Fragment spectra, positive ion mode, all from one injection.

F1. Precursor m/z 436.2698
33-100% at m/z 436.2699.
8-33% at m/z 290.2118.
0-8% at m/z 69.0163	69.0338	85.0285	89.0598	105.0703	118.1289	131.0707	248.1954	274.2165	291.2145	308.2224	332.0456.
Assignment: Ion formula C24H38NO6+; adduct and structure open. Retention 208 s.
Fragment ions: 436.2699 precursor; 308.2224 C18H30NO3+; 290.2118 C18H28NO2+; 274.2165 C18H28NO+; 131.0707 C6H11O3+; 85.0285 C4H5O2+; 69.0338 C4H5O+

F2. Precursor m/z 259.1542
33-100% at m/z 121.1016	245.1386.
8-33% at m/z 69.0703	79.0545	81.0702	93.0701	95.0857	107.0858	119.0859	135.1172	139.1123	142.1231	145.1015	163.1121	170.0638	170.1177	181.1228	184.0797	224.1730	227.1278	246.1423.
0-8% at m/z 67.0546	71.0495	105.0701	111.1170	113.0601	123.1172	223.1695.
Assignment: C13H23O5+; most likely C13H22O5 as [M+H]+. No structure assigned. Retention 214 s.
Fragment ions: 245.1386 C12H21O5+; 227.1278 C12H19O4+; 181.1228 C11H17O2+; 163.1121 C11H15O+; 145.1015 C11H13+; 139.1123 C9H15O+; 135.1172 C10H15+; 123.1172 C9H15+; 121.1016 C9H13+; 119.0859 C9H11+; 113.0601 C6H9O2+; 111.1170 C8H15+; 107.0858 C8H11+; 105.0701 C8H9+; 95.0857 C7H11+; 93.0701 C7H9+; 81.0702 C6H9+; 79.0545 C6H7+; 71.0495 C4H7O+; 69.0703 C5H9+; 67.0546 C5H7+

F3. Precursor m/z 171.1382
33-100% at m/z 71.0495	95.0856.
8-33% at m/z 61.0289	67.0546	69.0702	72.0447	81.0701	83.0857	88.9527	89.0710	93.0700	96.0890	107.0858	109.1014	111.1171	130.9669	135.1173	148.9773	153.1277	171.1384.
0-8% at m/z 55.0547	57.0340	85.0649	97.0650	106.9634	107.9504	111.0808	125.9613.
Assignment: Ion formula C10H19O2+; adduct and structure open. Retention 187 s.
Fragment ions: 171.1384 precursor; 153.1277 C10H17O+; 135.1173 C10H15+; 111.1171 C8H15+; 111.0808 C7H11O+; 109.1014 C8H13+; 107.0858 C8H11+; 97.0650 C6H9O+; 95.0856 C7H11+; 93.0700 C7H9+; 85.0649 C5H9O+; 83.0857 C6H11+; 81.0701 C6H9+; 71.0495 C4H7O+; 69.0702 C5H9+; 67.0546 C5H7+; 61.0289 C2H5O2+; 57.0340 C3H5O+; 55.0547 C4H7+

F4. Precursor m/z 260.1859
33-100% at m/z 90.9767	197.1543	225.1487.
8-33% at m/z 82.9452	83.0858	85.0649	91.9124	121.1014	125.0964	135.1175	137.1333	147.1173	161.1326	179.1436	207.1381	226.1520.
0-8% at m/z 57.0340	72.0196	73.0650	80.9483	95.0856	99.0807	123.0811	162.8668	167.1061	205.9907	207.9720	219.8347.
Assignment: C13H26NO4+; most likely C13H22O4 as [M+NH4]+. No structure assigned. Retention 202 s.
Fragment ions: 225.1487 C13H21O3+; 207.1381 C13H19O2+; 197.1543 C12H21O2+; 179.1436 C12H19O+; 167.1061 C10H15O2+; 161.1326 C12H17+; 147.1173 C11H15+; 137.1333 C10H17+; 135.1175 C10H15+; 125.0964 C8H13O+; 123.0811 C8H11O+; 121.1014 C9H13+; 99.0807 C6H11O+; 95.0856 C7H11+; 85.0649 C5H9O+; 83.0858 C6H11+; 73.0650 C4H9O+; 57.0340 C3H5O+

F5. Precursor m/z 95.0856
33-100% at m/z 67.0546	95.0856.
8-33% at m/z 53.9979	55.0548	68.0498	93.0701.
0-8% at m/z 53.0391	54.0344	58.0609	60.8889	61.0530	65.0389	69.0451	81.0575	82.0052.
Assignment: Ion formula C7H11+; adduct and structure open. May be an in-source fragment. Retention 179 s.
Fragment ions: 95.0856 precursor; 67.0546 C5H7+; 65.0389 C5H5+; 55.0548 C4H7+

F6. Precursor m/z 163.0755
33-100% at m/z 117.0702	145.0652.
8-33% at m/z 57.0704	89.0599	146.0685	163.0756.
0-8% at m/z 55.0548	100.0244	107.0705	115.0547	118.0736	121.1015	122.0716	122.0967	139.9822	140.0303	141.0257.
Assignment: C10H11O2+; most likely C10H10O2 as [M+H]+. No structure assigned. Retention 208 s.
Fragment ions: 163.0756 precursor; 145.0652 C10H9O+; 117.0702 C9H9+; 115.0547 C9H7+; 55.0548 C4H7+

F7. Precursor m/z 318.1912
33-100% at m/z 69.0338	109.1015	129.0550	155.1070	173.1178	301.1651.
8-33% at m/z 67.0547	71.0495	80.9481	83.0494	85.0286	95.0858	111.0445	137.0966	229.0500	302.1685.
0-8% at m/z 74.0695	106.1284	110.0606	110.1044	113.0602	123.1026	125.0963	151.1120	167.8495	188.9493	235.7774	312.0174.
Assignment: C15H28NO6+; most likely C15H24O6 as [M+NH4]+. No structure assigned. Retention 199 s.
Fragment ions: 301.1651 C15H25O6+; 173.1178 C9H17O3+; 155.1070 C9H15O2+; 151.1120 C10H15O+; 137.0966 C9H13O+; 129.0550 C6H9O3+; 125.0963 C8H13O+; 113.0602 C6H9O2+; 111.0445 C6H7O2+; 109.1015 C8H13+; 95.0858 C7H11+; 85.0286 C4H5O2+; 83.0494 C5H7O+; 71.0495 C4H7O+; 69.0338 C4H5O+; 67.0547 C5H7+

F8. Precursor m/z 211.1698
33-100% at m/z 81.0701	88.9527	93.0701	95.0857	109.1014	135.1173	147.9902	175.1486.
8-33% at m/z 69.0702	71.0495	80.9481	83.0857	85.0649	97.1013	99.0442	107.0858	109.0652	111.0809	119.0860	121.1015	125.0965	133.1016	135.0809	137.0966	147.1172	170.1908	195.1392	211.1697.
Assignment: Ion formula C13H23O2+; adduct and structure open. Retention 188 s.
Fragment ions: 211.1697 precursor; 195.1392 C12H19O2+; 175.1486 C13H19+; 147.1172 C11H15+; 137.0966 C9H13O+; 135.1173 C10H15+; 133.1016 C10H13+; 125.0965 C8H13O+; 121.1015 C9H13+; 111.0809 C7H11O+; 109.1014 C8H13+; 109.0652 C7H9O+; 107.0858 C8H11+; 99.0442 C5H7O2+; 97.1013 C7H13+; 95.0857 C7H11+; 93.0701 C7H9+; 85.0649 C5H9O+; 83.0857 C6H11+; 81.0701 C6H9+; 71.0495 C4H7O+; 69.0702 C5H9+

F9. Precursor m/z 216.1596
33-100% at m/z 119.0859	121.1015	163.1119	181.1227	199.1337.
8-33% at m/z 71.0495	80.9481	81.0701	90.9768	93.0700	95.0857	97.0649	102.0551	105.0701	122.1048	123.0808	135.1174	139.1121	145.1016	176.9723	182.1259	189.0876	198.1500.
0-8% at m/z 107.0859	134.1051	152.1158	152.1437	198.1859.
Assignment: C11H22NO3+; most likely C11H18O3 as [M+NH4]+. No structure assigned. Retention 179 s.
Fragment ions: 199.1337 C11H19O3+; 198.1500 C11H20NO2+; 181.1227 C11H17O2+; 163.1119 C11H15O+; 152.1437 C10H18N+; 145.1016 C11H13+; 139.1121 C9H15O+; 135.1174 C10H15+; 123.0808 C8H11O+; 121.1015 C9H13+; 119.0859 C9H11+; 107.0859 C8H11+; 105.0701 C8H9+; 97.0649 C6H9O+; 95.0857 C7H11+; 93.0700 C7H9+; 81.0701 C6H9+; 71.0495 C4H7O+
Candidates for C11H18O3 [M+NH4]+, with the chance of each: 5-(6-oxoheptyl)oxolan-2-one, CC(=O)CCCCCC1CCC(=O)O1 (0.30); undecane-2,5,10-trione, CC(=O)CCCCC(=O)CCC(C)=O (0.12); CC(=O)CCCCC1OC(=O)CC1C (in silico) (0.04); none of these (0.54)

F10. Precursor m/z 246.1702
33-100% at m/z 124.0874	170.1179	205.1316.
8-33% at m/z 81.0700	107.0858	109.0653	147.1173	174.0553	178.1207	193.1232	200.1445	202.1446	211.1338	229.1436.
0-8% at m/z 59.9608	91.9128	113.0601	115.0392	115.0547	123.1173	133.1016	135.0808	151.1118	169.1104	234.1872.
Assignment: Ion formula C12H24NO4+; adduct and structure open. Retention 170 s.
Fragment ions: 229.1436 C12H21O4+; 211.1338 C12H19O3+; 202.1446 C10H20NO3+; 193.1232 C12H17O2+; 170.1179 C9H16NO2+; 151.1118 C10H15O+; 147.1173 C11H15+; 135.0808 C9H11O+; 133.1016 C10H13+; 123.1173 C9H15+; 115.0547 C9H7+; 115.0392 C5H7O3+; 113.0601 C6H9O2+; 109.0653 C7H9O+; 107.0858 C8H11+; 81.0700 C6H9+

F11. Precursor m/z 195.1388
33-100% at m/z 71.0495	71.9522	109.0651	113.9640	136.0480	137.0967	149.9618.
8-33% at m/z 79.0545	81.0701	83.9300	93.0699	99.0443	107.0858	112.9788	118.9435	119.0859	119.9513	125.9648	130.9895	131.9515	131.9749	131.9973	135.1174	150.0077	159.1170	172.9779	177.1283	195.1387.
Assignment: Ion formula C12H19O2+; adduct and structure open. Retention 189 s.
Fragment ions: 195.1387 precursor; 177.1283 C12H17O+; 159.1170 C12H15+; 137.0967 C9H13O+; 135.1174 C10H15+; 119.0859 C9H11+; 109.0651 C7H9O+; 107.0858 C8H11+; 99.0443 C5H7O2+; 93.0699 C7H9+; 81.0701 C6H9+; 79.0545 C6H7+; 71.0495 C4H7O+

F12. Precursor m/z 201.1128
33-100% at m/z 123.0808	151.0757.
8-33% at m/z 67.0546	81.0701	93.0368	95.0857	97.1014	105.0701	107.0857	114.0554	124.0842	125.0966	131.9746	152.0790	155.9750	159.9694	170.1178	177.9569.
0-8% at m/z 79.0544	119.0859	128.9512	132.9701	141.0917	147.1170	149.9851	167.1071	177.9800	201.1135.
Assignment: C10H17O4+; most likely C10H16O4 as [M+H]+. No structure assigned. Retention 172 s.
Fragment ions: 201.1135 precursor; 151.0757 C9H11O2+; 141.0917 C8H13O2+; 125.0966 C8H13O+; 123.0808 C8H11O+; 119.0859 C9H11+; 107.0857 C8H11+; 105.0701 C8H9+; 97.1014 C7H13+; 95.0857 C7H11+; 81.0701 C6H9+; 79.0544 C6H7+; 67.0546 C5H7+

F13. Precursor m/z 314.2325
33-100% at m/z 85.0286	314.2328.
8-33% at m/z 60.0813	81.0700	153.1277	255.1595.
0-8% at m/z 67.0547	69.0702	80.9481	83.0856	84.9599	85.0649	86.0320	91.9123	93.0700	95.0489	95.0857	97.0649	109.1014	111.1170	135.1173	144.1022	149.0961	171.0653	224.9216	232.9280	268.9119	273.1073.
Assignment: Fragments are those of a acylcarnitine. Mass fits CAR 10:1, C17H31NO4, as [M+H]+. Retention 212 s.
Fragment ions: 314.2328 precursor; 255.1595 C14H23O4+; 153.1277 C10H17O+; 135.1173 C10H15+; 109.1014 C8H13+; 85.0286 C4H5O2+; 81.0700 C6H9+; 69.0702 C5H9+; 60.0813 C3H10N+

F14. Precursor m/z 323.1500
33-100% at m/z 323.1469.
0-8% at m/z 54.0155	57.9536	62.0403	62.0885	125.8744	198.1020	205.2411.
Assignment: No annotation. Retention 201 s.

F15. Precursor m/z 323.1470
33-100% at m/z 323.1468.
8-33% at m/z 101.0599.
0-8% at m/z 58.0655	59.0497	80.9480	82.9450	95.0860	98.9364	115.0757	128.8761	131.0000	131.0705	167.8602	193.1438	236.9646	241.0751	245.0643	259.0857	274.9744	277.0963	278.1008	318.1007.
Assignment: C15H24NaO6+; most likely C15H24O6 as [M+Na]+. No structure assigned. Another ion of the same compound would help confirm this. Retention 189 s.
Fragment ions: 323.1468 precursor; 193.1438 C9H21O4+; 131.0705 C6H11O3+; 115.0757 C6H11O2+; 101.0599 C5H9O2+; 95.0860 C7H11+; 59.0497 C3H7O+

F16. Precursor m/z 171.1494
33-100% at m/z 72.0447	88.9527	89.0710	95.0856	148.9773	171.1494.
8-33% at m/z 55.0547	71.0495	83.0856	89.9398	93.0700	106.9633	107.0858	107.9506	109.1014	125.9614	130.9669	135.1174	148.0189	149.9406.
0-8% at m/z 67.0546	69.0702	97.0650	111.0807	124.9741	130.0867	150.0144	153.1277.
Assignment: Ion formula C9H19N2O+; adduct and structure open. Retention 185 s.
Fragment ions: 171.1494 precursor; 111.0807 C7H11O+; 109.1014 C8H13+; 107.0858 C8H11+; 97.0650 C6H9O+; 95.0856 C7H11+; 93.0700 C7H9+; 89.0710 C3H9N2O+; 83.0856 C6H11+; 72.0447 C3H6NO+; 71.0495 C4H7O+; 69.0702 C5H9+; 67.0546 C5H7+; 55.0547 C4H7+
Candidates for C9H18N2O [M+H]+, with the chance of each: 3-Cyclohexyl-1,1-dimethylurea, CN(C)C(=O)NC1CCCCC1 (0.37); none of these (0.63)

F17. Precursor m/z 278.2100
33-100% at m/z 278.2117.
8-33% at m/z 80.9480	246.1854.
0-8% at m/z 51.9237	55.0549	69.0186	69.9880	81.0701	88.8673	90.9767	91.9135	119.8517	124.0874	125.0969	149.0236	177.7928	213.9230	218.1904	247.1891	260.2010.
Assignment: Unassigned. Retention 212 s.

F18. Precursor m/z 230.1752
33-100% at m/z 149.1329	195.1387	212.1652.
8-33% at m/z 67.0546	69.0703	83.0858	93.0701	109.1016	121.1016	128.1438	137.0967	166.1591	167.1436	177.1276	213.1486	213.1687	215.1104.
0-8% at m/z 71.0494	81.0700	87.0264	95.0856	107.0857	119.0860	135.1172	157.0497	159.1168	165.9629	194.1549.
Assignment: Ion formula C12H24NO3+; adduct and structure open. Retention 201 s.
Fragment ions: 213.1486 C12H21O3+; 212.1652 C12H22NO2+; 195.1387 C12H19O2+; 194.1549 C12H20NO+; 177.1276 C12H17O+; 167.1436 C11H19O+; 166.1591 C11H20N+; 159.1168 C12H15+; 149.1329 C11H17+; 137.0967 C9H13O+; 135.1172 C10H15+; 128.1438 C8H18N+; 121.1016 C9H13+; 119.0860 C9H11+; 109.1016 C8H13+; 107.0857 C8H11+; 95.0856 C7H11+; 93.0701 C7H9+; 83.0858 C6H11+; 81.0700 C6H9+; 71.0494 C4H7O+; 69.0703 C5H9+; 67.0546 C5H7+

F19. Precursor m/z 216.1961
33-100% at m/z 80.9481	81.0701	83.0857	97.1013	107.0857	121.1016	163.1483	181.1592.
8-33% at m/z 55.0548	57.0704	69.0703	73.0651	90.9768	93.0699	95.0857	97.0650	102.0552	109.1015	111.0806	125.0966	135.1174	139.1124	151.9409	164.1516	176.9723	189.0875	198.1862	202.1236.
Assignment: Ion formula C12H26NO2+; adduct and structure open. Retention 203 s.
Fragment ions: 198.1862 C12H24NO+; 181.1592 C12H21O+; 163.1483 C12H19+; 139.1124 C9H15O+; 135.1174 C10H15+; 121.1016 C9H13+; 111.0806 C7H11O+; 109.1015 C8H13+; 107.0857 C8H11+; 102.0552 C4H8NO2+; 97.1013 C7H13+; 97.0650 C6H9O+; 95.0857 C7H11+; 93.0699 C7H9+; 83.0857 C6H11+; 81.0701 C6H9+; 73.0651 C4H9O+; 69.0703 C5H9+; 57.0704 C4H9+; 55.0548 C4H7+

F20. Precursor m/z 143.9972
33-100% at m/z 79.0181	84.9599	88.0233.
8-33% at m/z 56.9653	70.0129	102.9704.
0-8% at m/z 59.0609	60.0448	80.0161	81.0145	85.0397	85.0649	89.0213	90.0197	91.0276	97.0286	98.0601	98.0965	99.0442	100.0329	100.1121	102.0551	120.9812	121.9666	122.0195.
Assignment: Unknown. Retention 197 s.

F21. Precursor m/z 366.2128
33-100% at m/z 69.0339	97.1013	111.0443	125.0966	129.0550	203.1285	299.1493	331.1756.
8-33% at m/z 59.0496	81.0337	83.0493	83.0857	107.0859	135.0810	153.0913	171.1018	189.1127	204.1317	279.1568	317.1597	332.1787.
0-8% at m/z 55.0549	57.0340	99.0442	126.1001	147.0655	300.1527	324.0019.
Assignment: C16H32NO8+; most likely C16H28O8 as [M+NH4]+. No structure assigned. Retention 187 s.
Fragment ions: 331.1756 C16H27O7+; 317.1597 C15H25O7+; 299.1493 C15H23O6+; 203.1285 C10H19O4+; 189.1127 C9H17O4+; 171.1018 C9H15O3+; 153.0913 C9H13O2+; 147.0655 C6H11O4+; 135.0810 C9H11O+; 129.0550 C6H9O3+; 125.0966 C8H13O+; 111.0443 C6H7O2+; 107.0859 C8H11+; 99.0442 C5H7O2+; 97.1013 C7H13+; 83.0857 C6H11+; 83.0493 C5H7O+; 81.0337 C5H5O+; 69.0339 C4H5O+; 59.0496 C3H7O+; 55.0549 C4H7+

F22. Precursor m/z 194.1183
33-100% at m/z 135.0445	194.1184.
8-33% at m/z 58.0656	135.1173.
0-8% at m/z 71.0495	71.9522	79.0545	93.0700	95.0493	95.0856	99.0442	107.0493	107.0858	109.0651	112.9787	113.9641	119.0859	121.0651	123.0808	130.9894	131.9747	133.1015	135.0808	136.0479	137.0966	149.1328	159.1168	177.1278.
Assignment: Ion formula C11H16NO2+; adduct and structure open. Retention 171 s.
Fragment ions: 194.1184 precursor; 137.0966 C9H13O+; 135.1173 C10H15+; 135.0445 C8H7O2+; 133.1015 C10H13+; 123.0808 C8H11O+; 121.0651 C8H9O+; 119.0859 C9H11+; 109.0651 C7H9O+; 107.0858 C8H11+; 107.0493 C7H7O+; 99.0442 C5H7O2+; 95.0856 C7H11+; 95.0493 C6H7O+; 93.0700 C7H9+; 71.0495 C4H7O+; 58.0656 C3H8N+
Candidates for C11H16NO2 [M]+, with the chance of each: (4-carboxyphenyl)methyl-trimethylazanium, C[N+](C)(C)Cc1ccc(C(=O)O)cc1 (0.30); none of these (0.70)

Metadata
Source: Mus musculus
Mass spectrometer: Q Exactive
Study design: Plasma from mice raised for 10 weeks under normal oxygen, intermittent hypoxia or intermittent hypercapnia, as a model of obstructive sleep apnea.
Time: 10 weeks
Material: blood plasma
Study: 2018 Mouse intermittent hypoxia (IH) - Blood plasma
Tags: intermittent hypoxia, Blood plasma
